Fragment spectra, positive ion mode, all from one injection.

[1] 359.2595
125.0962   100 C8H13O+
107.0856   89 C8H11+
133.1012   70 C10H13+
147.1169   70 C11H15+
119.0857   64 C9H11+
109.1013   64 C8H13+
123.0805   63 C8H11O+
93.0701   62 C7H9+
95.0857   50 C7H11+
145.1014   49 C11H13+
149.0963   49 C10H13O+
189.1275   49 C13H17O+
359.2603   48 C23H35O3+ (precursor)
105.0701   47 C8H9+
121.1012   47 C9H13+
81.0701   44 C6H9+
109.0650   41 C7H9O+
163.1119   41 C11H15O+
ID: Best ion formula, uncertain: C23H35O3+. (p = 0.78). RT = 244 s

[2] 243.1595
123.0806   100 C8H11O+
151.0756   87
105.0701   22 C8H9+
95.0856   17 C7H11+
133.0648   9 C9H9O+
81.0702   6 C6H9+
79.0545   5 C6H7+
197.1173   5 C11H17O3+
107.0857   4
133.1012   3
185.1330   3
225.1658   3
169.1012   2
95.0495   2
183.1163   2
91.0542   2
109.0649   2
151.1117   2
ID: Ion C13H23O4+, likely [M+H]+ of C13H22O4; structure open. (p = 0.91). RT = 246 s

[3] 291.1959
291.1960   100 C18H27O3+ (precursor)
205.1226   64 C13H17O2+
163.1119   42 C11H15O+
273.1851   38 C18H25O2+
107.0857   26 C8H11+
93.0700   24 C7H9+
145.1013   24 C11H13+
123.0806   23 C8H11O+
95.0856   23 C7H11+
109.0650   23
119.0857   20 C9H11+
187.1120   20 C13H15O+
149.0964   19 C10H13O+
133.1014   19 C10H13+
83.0494   19
135.0807   18 C9H11O+
105.0701   18 C8H9+
81.0701   18 C6H9+
ID: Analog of 1,7,7-Trimethyl-1,2,3,3a,5a,6,7,8-Octahydrocyclopenta[c]pentalene-4-Carboxylic Acid (CC1CCC2C(C(=O)O)=CC3CC(C)(C)CC132); mass difference +56.0262, +C3H4O. Likely C18H26O3, observed as [M+H]+. Treat the relationship as a lead only. RT = 244 s

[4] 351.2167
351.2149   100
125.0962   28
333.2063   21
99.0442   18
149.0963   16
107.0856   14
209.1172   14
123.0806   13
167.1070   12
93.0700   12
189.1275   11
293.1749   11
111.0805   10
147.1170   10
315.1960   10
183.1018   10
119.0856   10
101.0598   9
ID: No annotation. RT = 246 s

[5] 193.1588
135.1169   100 C10H15+
133.1012   79 C10H13+
193.1586   63 C13H21O+ (precursor)
175.1482   57 C13H19+
105.0700   49 C8H9+
147.1170   40 C11H15+
119.0856   39 C9H11+
107.0856   37 C8H11+
161.0598   30
133.0649   29
93.0699   27 C7H9+
175.1120   22
135.0806   20 C9H11O+
137.0962   16 C9H13O+
151.1119   14 C10H15O+
81.0701   13 C6H9+
109.0649   13 C7H9O+
91.0542   12 C7H7+
ID: Ion formula C13H21O+; adduct and structure open. (p = 1.00). RT = 239 s.
Possible structures (probability): 0.17 Ionone, CC(=O)C=CC1C(C)=CCCC1(C)C as [M+H]+; 0.08 C=C1CCC(O)C(C)(C)C1CCC(C)=O as [M+H-H2O]+; 0.04 4-(1-hydroxy-2,6,6-trimethylcyclohex-2-en-1-yl)butan-2-one, CC(=O)CCC1(O)C(C)=CCCC1(C)C as [M+H-H2O]+; 0.03 CC(=O)CCC=C(C)C(O)CC=C(C)C as [M+H-H2O]+; 0.68 something else

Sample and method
Source given for the study: Homo sapiens
Mass spectrometer: Q Exactive
Sample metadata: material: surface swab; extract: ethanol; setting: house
Dataset: Homechem LCMS data
Tags: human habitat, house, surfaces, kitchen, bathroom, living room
